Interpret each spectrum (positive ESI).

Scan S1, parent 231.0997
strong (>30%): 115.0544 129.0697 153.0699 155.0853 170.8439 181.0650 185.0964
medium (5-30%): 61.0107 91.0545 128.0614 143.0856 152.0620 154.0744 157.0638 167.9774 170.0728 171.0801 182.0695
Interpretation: C14H14O3, [M+H]+: Kawain or an isomer (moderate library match). COC1=CC(=O)OC(C=Cc2ccccc2)C1. Class: Phenylpropanoids and polyketides > Kavalactones. RT = 7.6 min.
Peaks:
91.0545 C7H7+
115.0544 C9H7+
128.0614 C10H8+•
129.0697 C10H9+
143.0856 C11H11+ (loss of C3H4O3)
152.0620 C12H8+•
153.0699 C12H9+ (loss of C2H6O3)
155.0853 C12H11+ (loss of C2H4O3)
157.0638 C11H9O+ (loss of C3H6O2)
170.0728 C12H10O+•
171.0801 C12H11O+ (loss of C2H4O2)
181.0650 C13H9O+ (loss of CH6O2)
185.0964 C13H13O+ (loss of CH2O2)

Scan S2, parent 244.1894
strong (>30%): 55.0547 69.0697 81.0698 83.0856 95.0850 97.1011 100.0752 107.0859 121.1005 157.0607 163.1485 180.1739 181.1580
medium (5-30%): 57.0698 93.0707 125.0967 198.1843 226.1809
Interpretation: Ion C13H26NO3+, likely [M+H]+ of C13H25NO3; structure open. Estimated probability 0.91. RT = 6.9 min.
Possible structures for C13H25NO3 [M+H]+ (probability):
13-amino-13-oxotridecanoic acid, NC(=O)CCCCCCCCCCCC(=O)O (in silico) 0.14
none of these 0.86
Peaks:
55.0547 C4H7+
57.0698 C4H9+
69.0697 C5H9+
81.0698 C6H9+
83.0856 C6H11+
93.0707 C7H9+
95.0850 C7H11+
97.1011 C7H13+
100.0752 C5H10NO+
107.0859 C8H11+
121.1005 C9H13+
125.0967 C8H13O+
163.1485 C12H19+ (loss of CH7NO3)
180.1739 C12H22N+ (loss of CH2O2 + H2O)
181.1580 C12H21O+ (loss of CH5NO2)
198.1843 C12H24NO+ (loss of CH2O2)
226.1809 C13H24NO2+ (loss of H2O)

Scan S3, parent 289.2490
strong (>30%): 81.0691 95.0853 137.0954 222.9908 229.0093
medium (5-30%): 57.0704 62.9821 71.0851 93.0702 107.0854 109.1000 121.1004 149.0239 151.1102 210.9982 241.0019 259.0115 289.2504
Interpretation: Composition C20H33O+; not identified further. Estimated probability 0.99. RT = 8.4 min.
Peaks:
57.0704 C4H9+
71.0851 C5H11+
81.0691 C6H9+
93.0702 C7H9+
95.0853 C7H11+
107.0854 C8H11+
121.1004 C9H13+
137.0954 C9H13O+
289.2504 precursor

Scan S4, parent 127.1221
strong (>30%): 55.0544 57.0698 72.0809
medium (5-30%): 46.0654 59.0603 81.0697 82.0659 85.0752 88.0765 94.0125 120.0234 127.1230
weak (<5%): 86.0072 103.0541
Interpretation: Ion C7H15N2+, likely [M+H]+ of C7H14N2; structure open. Estimated probability 0.94. RT = 8.0 min.
Possible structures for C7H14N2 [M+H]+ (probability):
N'-butyl-N-ethylmethanediimine, CCCCN=C=NCC 0.06
CCN=C=NCC(C)C (in silico) 0.06
N-butan-2-ylidene-N'-ethylmethanimidamide, CCN=CN=C(C)CC 0.03
N'-tert-butyl-N-ethylmethanediimine, CCN=C=NC(C)(C)C 0.03
none of these 0.82
Peaks:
46.0654 C2H8N+ (loss of C5H7N)
55.0544 C4H7+ (loss of C3H8N2)
57.0698 C4H9+ (loss of C3H6N2)
59.0603 C2H7N2+ (loss of C5H8)
72.0809 C4H10N+ (loss of C3H5N)
81.0697 C6H9+ (loss of CH6N2)
82.0659 C5H8N+ (loss of C2H7N)
85.0752 C4H9N2+ (loss of C3H6)
127.1230 precursor

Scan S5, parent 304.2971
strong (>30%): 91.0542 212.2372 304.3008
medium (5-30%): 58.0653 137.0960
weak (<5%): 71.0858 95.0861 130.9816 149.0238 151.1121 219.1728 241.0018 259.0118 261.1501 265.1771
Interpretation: Benzododecinium, CCCCCCCCCCCC[N+](C)(C)Cc1ccccc1 or a close isomer (C21H38N, [M]+). Estimated probability 0.93. RT = 8.2 min.
Possible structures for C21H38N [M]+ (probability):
Benzododecinium, CCCCCCCCCCCC[N+](C)(C)Cc1ccccc1 0.93
none of these 0.07
Peaks:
58.0653 C3H8N+
91.0542 C7H7+
212.2372 C14H30N+ (loss of C7H8)
304.3008 precursor

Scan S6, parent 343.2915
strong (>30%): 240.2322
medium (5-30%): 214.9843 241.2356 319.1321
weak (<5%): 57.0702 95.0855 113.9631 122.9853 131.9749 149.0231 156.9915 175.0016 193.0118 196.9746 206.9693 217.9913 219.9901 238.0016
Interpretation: Composition C19H39N2O3+; not identified further. Estimated probability 1.00. RT = 7.4 min.
Peaks:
240.2322 C15H30NO+

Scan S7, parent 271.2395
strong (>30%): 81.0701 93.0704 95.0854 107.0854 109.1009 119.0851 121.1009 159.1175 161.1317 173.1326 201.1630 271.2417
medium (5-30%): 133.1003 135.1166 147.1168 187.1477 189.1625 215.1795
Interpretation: Composition C20H31+; not identified further. Estimated probability 1.00. RT = 8.3 min.
Peaks:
81.0701 C6H9+
93.0704 C7H9+
95.0854 C7H11+
107.0854 C8H11+
109.1009 C8H13+
119.0851 C9H11+
121.1009 C9H13+
133.1003 C10H13+
135.1166 C10H15+
147.1168 C11H15+
159.1175 C12H15+
161.1317 C12H17+
173.1326 C13H17+ (loss of C7H14)
187.1477 C14H19+ (loss of C6H12)
201.1630 C15H21+ (loss of C5H10)
215.1795 C16H23+ (loss of C4H8)
271.2417 precursor

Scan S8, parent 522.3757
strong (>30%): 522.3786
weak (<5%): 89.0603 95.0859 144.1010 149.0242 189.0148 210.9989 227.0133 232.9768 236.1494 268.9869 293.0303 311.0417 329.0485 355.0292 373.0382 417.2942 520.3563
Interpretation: [M+H]+ of LDGTS 20:4, C30H51NO6 (rule-based lipid annotation). The chain is known only by its carbons and double bonds. RT = 8.3 min.
Peaks:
95.0859 C7H11+
144.1010 C7H14NO2+
149.0242 C8H5O3+
236.1494 C10H22NO5+
522.3786 precursor

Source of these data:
Species: Taonia atomaria
Mass spectrometer: LCMS-qTOF
Preparation in this study: Algal surface extracted for 5 seconds with methanol; analysed by LC-qTOF mass spectrometry.
Study design: Surface metabolites of the brown alga Taonia atomaria were extracted by a brief methanol rinse and profiled by LC-MS as part of the COHESION project.
This injection: extract: methanol, 5 s surface rinse; material: algal surface extract
Data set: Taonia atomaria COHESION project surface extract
